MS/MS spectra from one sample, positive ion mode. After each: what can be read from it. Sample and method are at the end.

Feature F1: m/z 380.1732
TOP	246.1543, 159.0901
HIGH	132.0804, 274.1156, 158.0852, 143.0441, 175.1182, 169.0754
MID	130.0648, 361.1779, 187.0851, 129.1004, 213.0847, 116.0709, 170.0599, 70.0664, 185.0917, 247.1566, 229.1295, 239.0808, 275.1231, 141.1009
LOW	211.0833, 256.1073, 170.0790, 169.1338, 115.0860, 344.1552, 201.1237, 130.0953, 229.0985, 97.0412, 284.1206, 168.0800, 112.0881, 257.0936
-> Formula C17H22FN5O4 ([M+H]+), rings plus double bonds: 9. No structure assigned. Retention time: 3.1 min.
Peaks: 112.0881 C5H10N3+; 115.0860 C5H11N2O+; 116.0709 C5H10NO2+; 130.0648 C9H8N+; 132.0804 C9H10N+; 169.1338 C9H17N2O+; 170.0599 C11H8NO+; 201.1237 C9H17N2O3+; 211.0833 C8H11N4O3+; 229.1295 C9H17N4O3+; 246.1543 C15H19FN2+•; 284.1206 C16H15FN3O+

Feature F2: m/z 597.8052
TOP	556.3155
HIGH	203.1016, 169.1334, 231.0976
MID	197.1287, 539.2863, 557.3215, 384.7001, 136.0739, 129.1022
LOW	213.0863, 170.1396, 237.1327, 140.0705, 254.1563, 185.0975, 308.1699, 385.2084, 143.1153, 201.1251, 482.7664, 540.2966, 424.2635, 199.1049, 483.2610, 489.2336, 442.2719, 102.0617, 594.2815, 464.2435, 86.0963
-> No annotation. Retention time: 3.3 min.

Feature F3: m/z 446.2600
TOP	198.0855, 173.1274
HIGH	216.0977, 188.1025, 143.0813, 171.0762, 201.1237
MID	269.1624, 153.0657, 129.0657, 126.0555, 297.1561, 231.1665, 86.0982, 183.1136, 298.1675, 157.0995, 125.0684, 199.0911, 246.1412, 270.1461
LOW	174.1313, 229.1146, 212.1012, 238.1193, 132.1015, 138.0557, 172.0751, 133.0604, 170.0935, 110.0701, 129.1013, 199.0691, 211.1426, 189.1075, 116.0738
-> C19H36N5O7+; most likely C19H35N5O7 as [M+H]+. No structure assigned. Retention time: 2.9 min.
Peaks: 126.0555 C6H8NO2+; 129.0657 C5H9N2O2+; 132.1015 C6H14NO2+; 133.0604 C4H9N2O3+; 138.0557 C7H8NO2+; 143.0813 C6H11N2O2+; 153.0657 C7H9N2O2+; 170.0935 C7H12N3O2+; 171.0762 C7H11N2O3+; 183.1136 C9H15N2O2+; 201.1237 C9H17N2O3+; 216.0977 C8H14N3O4+; 229.1146 C5H17N4O6+; 238.1193 C11H16N3O3+; 269.1624 C12H21N4O3+; 270.1461 C12H20N3O4+; 297.1561 C13H21N4O4+; 298.1675 C16H20N5O+
Chance of each structure for C19H35N5O7 [M+H]+: CC(C)CC(NC(=O)C(NC(=O)C(NC(=O)C(N)CC(N)=O)C(C)O)C(C)C)C(=O)O (in silico) 0.09; CCC(C)C(NC(=O)C(NC(=O)C(NC(=O)C(N)CC(N)=O)C(C)O)C(C)C)C(=O)O (in silico) 0.05; none of these 0.86

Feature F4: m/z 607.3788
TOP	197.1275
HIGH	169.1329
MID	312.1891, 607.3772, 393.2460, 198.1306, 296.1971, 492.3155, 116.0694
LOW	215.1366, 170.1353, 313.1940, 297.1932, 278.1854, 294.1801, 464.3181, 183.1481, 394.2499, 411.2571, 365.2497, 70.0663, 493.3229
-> Not annotated. Retention time: 3.9 min.

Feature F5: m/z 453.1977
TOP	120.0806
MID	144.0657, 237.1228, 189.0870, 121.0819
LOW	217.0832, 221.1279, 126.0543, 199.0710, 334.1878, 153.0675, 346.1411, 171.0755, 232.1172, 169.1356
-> C20H29N4O8+; most likely C20H28N4O8 as [M+H]+. No structure assigned. Retention time: 1.5 min.
Peaks: 120.0806 C8H10N+; 144.0657 C6H10NO3+; 189.0870 C7H13N2O4+; 199.0710 C8H11N2O4+; 217.0832 C8H13N2O5+; 346.1411 C17H20N3O5+

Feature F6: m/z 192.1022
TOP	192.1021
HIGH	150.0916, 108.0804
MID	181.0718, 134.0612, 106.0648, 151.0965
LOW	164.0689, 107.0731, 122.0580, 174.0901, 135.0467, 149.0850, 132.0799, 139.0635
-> Composition C11H14NO2+; not identified further. Retention time: 2.7 min.
Peaks: 106.0648 C7H8N+; 107.0731 C7H9N+•; 108.0804 C7H10N+; 134.0612 C8H8NO+; 150.0916 C9H12NO+; 192.1021 precursor

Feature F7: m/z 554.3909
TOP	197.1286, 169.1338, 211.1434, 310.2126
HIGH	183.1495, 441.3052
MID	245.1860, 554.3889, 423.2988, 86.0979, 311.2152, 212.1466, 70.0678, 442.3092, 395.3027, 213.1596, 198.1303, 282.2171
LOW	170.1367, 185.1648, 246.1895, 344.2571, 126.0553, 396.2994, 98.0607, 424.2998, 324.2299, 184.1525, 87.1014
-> C28H52N5O6+; most likely C28H51N5O6 as [M+H]+. No structure assigned. Retention time: 4.4 min.
Peaks: 169.1338 C9H17N2O+; 183.1495 C10H19N2O+; 185.1648 C10H21N2O+; 197.1286 C10H17N2O2+; 211.1434 C9H17N5O+•; 213.1596 C11H21N2O2+; 245.1860 C12H25N2O3+; 310.2126 C16H28N3O3+; 395.3027 C21H39N4O3+; 423.2988 C22H39N4O4+; 554.3889 precursor

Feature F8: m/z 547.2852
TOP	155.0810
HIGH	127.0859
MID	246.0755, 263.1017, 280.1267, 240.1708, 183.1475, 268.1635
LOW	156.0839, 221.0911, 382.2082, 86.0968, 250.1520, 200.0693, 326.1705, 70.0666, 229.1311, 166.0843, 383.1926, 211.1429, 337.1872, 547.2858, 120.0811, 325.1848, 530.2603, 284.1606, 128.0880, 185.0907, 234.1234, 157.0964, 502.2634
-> C26H39N6O7+; most likely C26H38N6O7 as [M+H]+. No structure assigned. Retention time: 3.9 min.
Peaks: 86.0968 C5H12N+; 120.0811 C8H10N+; 155.0810 C5H9N5O+•; 229.1311 C9H17N4O3+; 240.1708 C12H22N3O2+; 246.0755 C11H10N4O3+•; 250.1520 C8H20N5O4+; 280.1267 C8H18N5O6+; 325.1848 C10H25N6O6+; 337.1872 C16H25N4O4+; 382.2082 C17H28N5O5+; 383.1926 C17H27N4O6+; 547.2858 precursor
Chance of each structure for C26H38N6O7 [M+H]+: CC(C)CC(NC(=O)C1CCCN1C(=O)CN)C(=O)NC(CC(N)=O)C(=O)NC(Cc1ccccc1)C(=O)O (in silico) 0.15; none of these 0.85

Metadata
Source given for the study: food metagenome
Instrument: maXis
Method: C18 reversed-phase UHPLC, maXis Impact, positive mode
Extract: ethanol
Material: beef
Study: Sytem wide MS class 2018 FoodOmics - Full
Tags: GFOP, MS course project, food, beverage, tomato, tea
